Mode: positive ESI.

{"SpectrumId": "S1", "Precursor": 690.6007, "PrecursorCharge": "1+", "mzs": [341.3039, 389.3040, 315.2677, 95.0854, 109.1010, 121.1010, 203.1787, 119.0851, 297.2577, 123.1164, 105.0697, 217.1945, 133.1008, 145.1006, 97.1009, 91.0542, 135.1165, 147.1167, 161.1321, 107.0858, 131.0851, 137.1317, 93.0700, 111.1168, 149.1320, 189.1633, 159.1165, 175.1473], "intensities": [100, 44, 28, 28, 18, 14, 13, 12, 12, 11, 11, 11, 11, 9, 9, 9, 9, 7, 7, 7, 6, 6, 6, 6, 6, 5, 5, 5], "ion": ["C21H41O3+", "C25H41O3+", "C22H35O+", "C7H11+", "C8H13+", "C9H13+", "C15H23+", "C9H11+", "C22H33+", "C9H15+", "C8H9+", "C16H25+", "C10H13+", "C11H13+", "C7H13+", "C7H7+", "C10H15+", "C11H15+", "C12H17+", "C8H11+", "C10H11+", "C10H17+", "C7H9+", "C8H15+", "C11H17+", "C14H21+", "C12H15+", "C13H19+"]}
Result: Best ion formula, uncertain: C43H80NO5+. tR 63.3 min.

{"SpectrumId": "S2", "Precursor": 628.6007, "PrecursorCharge": "1+", "mzs": [264.2682, 265.2715, 262.2527, 263.2560, 282.2787, 252.2681, 283.2819, 280.2631, 281.2664, 250.2526, 253.2713, 95.0855, 109.1010, 251.2562, 121.1010, 174.9719, 156.9616, 135.1168, 611.5926, 93.0698, 107.0854], "intensities": [100, 76, 64, 47, 17, 13, 12, 11, 9, 8, 8, 8, 6, 5, 5, 4, 4, 3, 3, 3, 3], "ion": ["C18H34N+", "", "C18H32N+", "", "C18H36NO+", "C17H34N+", "", "C18H34NO+", "", "C17H32N+", "", "C7H11+", "C8H13+", "", "C9H13+", "", "", "", "", "", ""]}
Result: [M+H-H2O]+ of Cer 42:3;O2, C42H79NO3 (rule-based lipid annotation). Only the total of carbons and double bonds is known. tR 62.3 min.

{"SpectrumId": "S3", "Precursor": 630.6163, "PrecursorCharge": "1+", "mzs": [264.2682, 282.2788, 252.2682, 630.6177, 612.6061], "intensities": [100, 23, 13, 5, 3], "ion": ["C18H34N+", "C18H36NO+", "C17H34N+", "C42H80NO2+ precursor", ""]}
Result: Cer 18:1;O2/24:1, C42H81NO3, [M+H-H2O]+; ceramide by its class-specific fragments. tR 61.1 min.

{"SpectrumId": "S4", "Precursor": 744.5877, "PrecursorCharge": "1+", "mzs": [367.3203, 353.3045, 339.2891, 355.3201, 381.3359, 378.2763, 392.2920, 95.0855, 109.1011, 135.1167, 97.1011, 406.3073, 280.2994, 121.1011, 603.5345, 294.3152, 123.1167, 184.0731, 149.1322, 111.1168, 364.2608, 293.2838, 369.3362, 390.2763], "intensities": [100, 87, 39, 23, 23, 16, 15, 9, 8, 7, 7, 7, 6, 6, 6, 6, 4, 4, 4, 4, 4, 4, 4, 4], "ion": ["C23H43O3+", "C22H41O3+", "C21H39O3+", "C22H43O3+", "C24H45O3+", "C19H41NO4P+", "C20H43NO4P+", "C7H11+", "C8H13+", "C10H15+", "C7H13+", "C21H45NO4P+", "C19H38N+", "C9H13+", "C39H71O4+", "C20H40N+", "C9H15+", "C5H15NO4P+", "C11H17+", "", "", "", "", ""]}
Result: Ion C42H83NO7P+, likely [M+H]+ of C42H82NO7P; structure open. Class: Glycerophospholipids. (p = 0.98). tR 61.5 min.

{"SpectrumId": "S5", "Precursor": 618.6167, "PrecursorCharge": "1+", "mzs": [264.2681, 282.2787, 252.2681], "intensities": [100, 22, 12], "ion": ["C18H34N+", "C18H36NO+", "C17H34N+"]}
Result: Fragments are those of a ceramide. Mass fits Cer 18:1;O2/23:0, C41H81NO3, as [M+H-H2O]+. tR 62.5 min.

{"SpectrumId": "S6", "Precursor": 617.5839, "PrecursorCharge": "1+", "mzs": [307.2989, 95.0854, 109.1010, 121.1009, 135.1166, 97.1011, 93.0698, 310.3092, 97.0647, 123.1167, 351.3365, 107.0854, 327.3364, 334.3098, 111.1167, 149.1320, 305.2824, 599.5767, 279.2675, 333.3269, 309.3234, 137.1318, 133.1007, 335.3295, 163.1476, 91.0540, 119.0846, 111.0805], "intensities": [100, 55, 41, 37, 28, 27, 21, 21, 20, 18, 17, 17, 16, 16, 13, 13, 11, 10, 9, 9, 8, 8, 6, 5, 5, 5, 5, 4], "ion": ["C21H39O+", "C7H11+", "C8H13+", "C9H13+", "C10H15+", "C7H13+", "C7H9+", "", "C6H9O+", "C9H15+", "", "C8H11+", "", "", "C8H15+", "C11H17+", "C21H37O+", "C41H75O2+ (loss of H2O)", "C19H35O+", "", "", "C10H17+", "C10H13+", "C23H43O+", "C12H19+", "C7H7+", "C9H11+", "C7H11O+"]}
Result: Ion C41H77O3+; neutral C41H76O3, RDBE 4; structure open. tR 62.7 min.

{"SpectrumId": "S7", "Precursor": 792.5526, "PrecursorCharge": "1+", "mzs": [264.2680, 262.2524, 184.0728, 651.5327, 282.2788, 252.2675, 280.2639, 185.0766, 95.0855, 109.1011, 131.0852, 614.6189, 91.0539, 341.3030, 250.2529, 117.0697, 105.0698, 164.0080, 97.1011, 186.0772, 612.6106, 630.6235, 119.0854, 107.0855, 133.1002], "intensities": [100, 65, 41, 37, 11, 11, 8, 7, 7, 6, 5, 5, 5, 4, 4, 4, 4, 4, 4, 4, 3, 3, 3, 3, 3], "ion": ["C18H34N+", "C18H32N+", "C5H15NO4P+", "C43H71O4+", "C18H36NO+", "C17H34N+", "C18H34NO+", "", "C7H11+", "C8H13+", "C10H11+", "", "C7H7+", "C21H41O3+", "", "", "", "", "", "", "", "", "", "", ""]}
Result: The ion is C45H79NO8P+. (p = 1.00). tR 62.4 min.

{"SpectrumId": "S8", "Precursor": 411.4178, "PrecursorCharge": "1+", "mzs": [411.4183, 103.0752, 97.1010, 135.1165, 95.0854, 149.1321, 121.1009, 139.1113, 117.0908, 153.1271, 125.0958, 109.1010, 163.1478, 167.1427, 107.0854, 101.0596, 177.1633, 201.1844, 243.2309, 215.2000, 111.0802, 111.1167, 187.1687, 97.0646, 229.2157, 257.2468, 131.1064, 173.1532], "intensities": [100, 78, 47, 42, 39, 36, 34, 34, 30, 29, 29, 27, 24, 21, 21, 20, 19, 18, 18, 18, 17, 17, 17, 16, 16, 16, 15, 15], "ion": ["C27H55O2+ precursor", "C5H11O2+", "C7H13+", "C10H15+", "C7H11+", "C11H17+", "C9H13+", "C9H15O+", "C6H13O2+", "C10H17O+", "C8H13O+", "C8H13+", "C12H19+", "C11H19O+", "C8H11+", "C5H9O2+", "C13H21+", "C12H25O2+", "C15H31O2+", "C13H27O2+", "C7H11O+", "C8H15+", "C11H23O2+", "C6H9O+", "C14H29O2+", "C16H33O2+", "C7H15O2+", "C10H21O2+"]}
Result: The ion is C27H55O2+. Class: Fatty Acyls. (p = 0.91). tR 62.7 min.

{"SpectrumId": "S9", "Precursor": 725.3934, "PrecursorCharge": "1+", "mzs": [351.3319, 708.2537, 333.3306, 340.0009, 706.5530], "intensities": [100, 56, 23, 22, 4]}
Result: Unassigned. tR 62.0 min.

{"SpectrumId": "S10", "Precursor": 642.6005, "PrecursorCharge": "1+", "mzs": [262.2530, 264.2682, 265.2715, 266.2845, 250.2528, 293.3040, 301.2126, 116.8750, 358.9496, 372.4608, 298.1750, 274.0022, 253.8602, 335.3589, 373.9201, 215.1405, 396.0897, 130.1153, 223.8442, 277.1082, 150.9448], "intensities": [100, 69, 47, 27, 17, 15, 14, 13, 11, 11, 11, 11, 11, 10, 10, 10, 10, 10, 10, 9, 8], "ion": ["C18H32N+", "C18H34N+", "", "C18H36N+", "C17H32N+", "", "", "", "", "", "", "", "", "", "", "", "", "", "", "", ""]}
Result: The ion is C39H80NO5+. (p = 0.90). tR 63.4 min.

{"SpectrumId": "S11", "Precursor": 784.6185, "PrecursorCharge": "1+", "mzs": [395.3514, 184.0729, 367.3201, 390.2765, 146.9814, 292.2997, 265.2713, 95.0855, 321.3155, 264.2676, 97.1011, 266.2750, 109.1010, 135.1166, 579.5341, 418.3063, 185.0769, 601.5129, 111.1168, 123.1168], "intensities": [100, 39, 19, 17, 12, 11, 9, 7, 7, 6, 6, 6, 5, 4, 4, 4, 4, 4, 3, 3], "ion": ["C25H47O3+", "C5H15NO4P+", "C23H43O3+", "C20H41NO4P+", "", "C20H38N+", "", "C7H11+", "C22H41O+", "C18H34N+", "C7H13+", "", "C8H13+", "", "", "", "", "", "", ""]}
Result: Ion C45H87NO7P+, likely [M+H]+ of C45H86NO7P; structure open. (p = 0.97). tR 62.6 min.

{"SpectrumId": "S12", "Precursor": 662.5696, "PrecursorCharge": "1+", "mzs": [341.3042, 203.1789, 287.2365, 95.0855, 269.2260, 361.2729, 109.1008, 119.0854, 133.1008, 131.0853, 123.1163, 171.1164, 189.1645, 121.1011, 135.1163, 91.0543, 640.6001, 175.1486, 105.0696, 147.1160, 97.1008, 157.1002, 93.0697, 199.1474, 285.2784, 161.1321, 185.1330, 111.1165], "intensities": [100, 22, 16, 16, 14, 14, 9, 9, 8, 7, 6, 6, 6, 6, 6, 6, 6, 5, 5, 5, 5, 4, 4, 4, 4, 4, 4, 3], "ion": ["C21H41O3+", "C15H23+", "C20H31O+", "C7H11+", "C20H29+", "C23H37O3+", "C8H13+", "C9H11+", "C10H13+", "C10H11+", "C9H15+", "C13H15+", "C14H21+", "C9H13+", "C10H15+", "C7H7+", "", "C13H19+", "C8H9+", "C11H15+", "C7H13+", "C12H13+", "C7H9+", "C15H19+", "C18H37O2+", "C12H17+", "C14H17+", "C8H15+"]}
Result: Lipid DG 18:0_20:4 (C41H72O5, [M+NH4]+), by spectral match. tR 61.5 min.

{"SpectrumId": "S13", "Precursor": 645.5433, "PrecursorCharge": "1+", "mzs": [287.2366, 341.3043, 269.2259, 203.1790, 189.1634, 259.2417, 361.2730, 175.1478, 133.1010, 185.1321, 645.5398, 119.0853, 95.0854, 171.1166, 245.2262, 199.1478, 121.1010, 109.1011, 161.1323, 201.1630, 243.2106, 147.1168, 177.1633, 105.0698, 187.1476, 145.1009, 259.2048, 131.0853], "intensities": [100, 62, 50, 41, 24, 19, 16, 15, 11, 10, 9, 9, 9, 9, 9, 7, 7, 6, 6, 5, 5, 5, 4, 4, 4, 4, 4, 4], "ion": ["C20H31O+", "C21H41O3+", "C20H29+", "C15H23+", "C14H21+", "C19H31+", "C23H37O3+", "C13H19+", "C10H13+", "C14H17+", "C41H73O5+ precursor", "C9H11+", "C7H11+", "C13H15+", "C18H29+", "C15H19+", "C9H13+", "C8H13+", "C12H17+", "C15H21+", "C18H27+", "C11H15+", "C13H21+", "C8H9+", "C14H19+", "C11H13+", "", ""]}
Result: Ion C41H73O5+, likely [M+H]+ of C41H72O5; structure open. Class: Glycerolipids. (p = 1.00). tR 61.6 min.

{"SpectrumId": "S14", "Precursor": 282.2782, "PrecursorCharge": "1+", "mzs": [282.2787, 247.2416, 265.2521, 97.1011, 135.1166, 114.0912, 95.0855, 111.1167, 149.1323, 128.1068, 109.1010, 121.1010, 163.1478, 100.0756, 142.1223, 125.0959, 111.0803, 123.1167, 177.1635, 156.1380, 97.0647, 139.1114, 191.1791, 153.1271, 170.1537, 107.0854, 184.1692, 198.1848], "intensities": [100, 31, 27, 14, 12, 10, 10, 10, 9, 8, 8, 8, 7, 6, 6, 5, 5, 5, 4, 4, 4, 4, 4, 4, 4, 3, 3, 3], "ion": ["C18H36NO+ precursor", "C18H31+ (loss of H2O + NH3)", "C18H33O+ (loss of NH3)", "C7H13+", "C10H15+", "C6H12NO+", "C7H11+", "C8H15+", "C11H17+", "C7H14NO+", "C8H13+", "C9H13+", "", "C5H10NO+", "C8H16NO+", "C8H13O+", "C7H11O+", "C9H15+", "", "C9H18NO+", "C6H9O+", "C9H15O+", "", "C10H17O+", "C10H20NO+", "C8H11+", "C11H22NO+ (loss of C7H14)", "C12H24NO+ (loss of C6H12)"]}
Result: The ion is C18H36NO+. Class: Fatty Acyls. (p = 1.00). tR 61.6 min.

{"SpectrumId": "S15", "Precursor": 836.5402, "PrecursorCharge": "1+", "mzs": [651.5337, 184.0731, 653.6027, 341.3032, 91.0544, 109.1009, 185.0765, 93.0698, 95.0856, 131.0858, 207.9976, 777.5824, 119.0854, 354.2999, 145.1018, 291.2888, 97.1010, 385.2733, 267.2646, 159.1173, 105.0705, 629.5433, 722.7372, 652.5895, 224.9153, 607.0513, 780.4113, 316.1255], "intensities": [100, 90, 51, 28, 17, 14, 13, 13, 13, 13, 12, 11, 11, 10, 9, 9, 8, 8, 8, 8, 7, 7, 7, 7, 7, 7, 7, 7], "ion": ["", "", "", "C21H41O3+", "C7H7+", "C8H13+", "", "C7H9+", "C7H11+", "C10H11+", "", "", "C9H11+", "C21H40NO3+", "C11H13+", "", "C7H13+", "C25H37O3+", "", "C12H15+", "C8H9+", "", "", "", "", "", "", ""]}
Result: Fragments are those of a phosphatidylserine. Mass fits PS 40:6, C46H78NO10P, as [M+H]+. tR 61.1 min.

{"SpectrumId": "S16", "Precursor": 648.6262, "PrecursorCharge": "1+", "mzs": [264.2681, 282.2788, 252.2683, 95.0857, 630.6177, 121.1016, 93.0697, 97.1011, 107.0853, 184.0728, 109.1007, 229.9023, 123.1163, 500.5010, 340.6789, 444.9771, 402.4071, 118.1403, 188.1053, 447.0162, 333.9146], "intensities": [100, 24, 16, 9, 8, 7, 6, 6, 6, 5, 5, 5, 4, 4, 4, 4, 4, 4, 4, 4, 4], "ion": ["C18H34N+", "C18H36NO+", "C17H34N+", "C7H11+", "C42H80NO2+ (loss of H2O)", "C9H13+", "C7H9+", "C7H13+", "C8H11+", "", "C8H13+", "", "C9H15+", "C31H66NO3+", "", "", "", "", "", "", ""]}
Result: Cer 18:1;O2/24:1, C42H81NO3, [M+H]+; ceramide by its class-specific fragments. tR 63.8 min.

{"SpectrumId": "S17", "Precursor": 632.6317, "PrecursorCharge": "1+", "mzs": [264.2684, 265.2718, 282.2790, 283.2823, 252.2683, 253.2718, 615.6251, 632.6328, 369.3921], "intensities": [100, 72, 27, 17, 13, 9, 4, 3, 3], "ion": ["C18H34N+", "", "C18H36NO+", "", "C17H34N+", "", "", "C42H82NO2+ precursor", ""]}
Result: Cer 18:1;O2/24:0, C42H83NO3, [M+H-H2O]+; ceramide by its class-specific fragments. tR 63.5 min.

{"SpectrumId": "S18", "Precursor": 790.5572, "PrecursorCharge": "1+", "mzs": [184.0730, 185.0766, 323.3492, 322.3454, 124.9995, 186.0769, 294.3155], "intensities": [100, 18, 14, 13, 7, 4, 4], "ion": ["C5H15NO4P+", "", "", "C22H44N+", "C2H6O4P+", "", "C20H40N+"]}
Result: Ion C42H81NO10P+, likely [M+H]+ of C42H80NO10P; structure open. Class: Glycerophospholipids. (p = 0.90). tR 62.5 min.

{"SpectrumId": "S19", "Precursor": 760.6163, "PrecursorCharge": "1+", "mzs": [184.0731, 368.3238, 369.3288, 370.3394, 367.3205, 371.3425, 393.2953, 619.6014], "intensities": [100, 23, 16, 13, 13, 9, 4, 3], "ion": ["C5H15NO4P+", "", "", "", "C23H43O3+", "", "", ""]}
Result: [M+H]+ of PC O-35:1, C43H86NO7P (rule-based lipid annotation). tR 62.7 min.

{"SpectrumId": "S20", "Precursor": 605.5479, "PrecursorCharge": "1+", "mzs": [605.5499, 95.0854, 109.1010, 97.1011, 123.1166, 135.1166, 265.2520, 121.1010, 111.1167, 247.2413, 149.1322, 137.1322, 267.2678, 151.1478, 107.0853, 93.0698, 163.1477, 165.1635, 125.1324, 293.2837, 249.2573, 153.1273, 139.1113, 239.2367, 177.1633, 341.3041, 99.0804, 179.1785], "intensities": [100, 55, 37, 30, 20, 19, 18, 18, 15, 10, 9, 8, 7, 5, 5, 5, 4, 4, 3, 3, 2, 2, 2, 2, 2, 2, 2, 2], "ion": ["C39H73O4+ precursor", "C7H11+", "C8H13+", "C7H13+", "C9H15+", "C10H15+", "C18H33O+", "C9H13+", "C8H15+", "C18H31+", "C11H17+", "C10H17+", "C18H35O+", "C11H19+", "C8H11+", "C7H9+", "C12H19+", "C12H21+", "C9H17+", "C20H37O+", "C18H33+", "C10H17O+", "", "", "", "", "", ""]}
Result: Ion C39H73O4+, likely [M+H-H2O]+ of C39H74O5; structure open. (p = 0.95). tR 63.6 min.

{"SpectrumId": "S21", "Precursor": 794.6832, "PrecursorCharge": "1+", "mzs": [264.2685, 252.2684, 282.2790, 616.6386, 632.6337, 614.6237], "intensities": [100, 11, 11, 4, 4, 3], "ion": ["C18H34N+", "C17H34N+", "C18H36NO+", "C42H82NO+", "", ""]}
Result: Ion C48H92NO7+, likely [M+H-H2O]+ of C48H93NO8; structure open. (p = 0.99). tR 63.4 min.

{"SpectrumId": "S22", "Precursor": 397.4026, "PrecursorCharge": "1+", "mzs": [397.4038, 103.0753, 97.1011, 135.1167, 139.1115, 95.0855, 121.1011, 149.1323, 117.0909, 125.0959, 109.1011, 153.1272, 163.1479, 111.0803, 97.0648, 229.2160, 243.2315, 215.2003, 201.1844, 101.0597, 107.0854, 167.1428, 111.1168, 131.1066, 177.1636, 285.2784, 173.1534, 271.2628], "intensities": [100, 73, 46, 36, 36, 35, 32, 31, 30, 27, 23, 23, 22, 20, 19, 19, 19, 18, 18, 17, 17, 16, 16, 16, 16, 15, 14, 14], "ion": ["C26H53O2+ precursor", "C5H11O2+", "C7H13+", "C10H15+", "C9H15O+", "C7H11+", "C9H13+", "C11H17+", "C6H13O2+", "C8H13O+", "C8H13+", "C10H17O+", "C12H19+", "C7H11O+", "C6H9O+", "C14H29O2+", "C15H31O2+", "C13H27O2+", "C12H25O2+", "C5H9O2+", "C8H11+", "C11H19O+", "C8H15+", "C7H15O2+", "C13H21+", "C18H37O2+", "C10H21O2+", "C17H35O2+"]}
Result: Best ion formula, uncertain: C26H53O2+. Class: Fatty Acyls. (p = 0.85). tR 61.3 min.

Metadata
Species: Mus musculus
Instrument: LTQ Orbitrap Velos
Sample metadata: time: 1 days; treatment: wild-type West Nile virus; method: LC-MS/MS lipidomics, positive mode, C18 150 mm; strain: C57BL/6J; material: brain cortex; extract: MPLEx chloroform/methanol, lipid phase
Title: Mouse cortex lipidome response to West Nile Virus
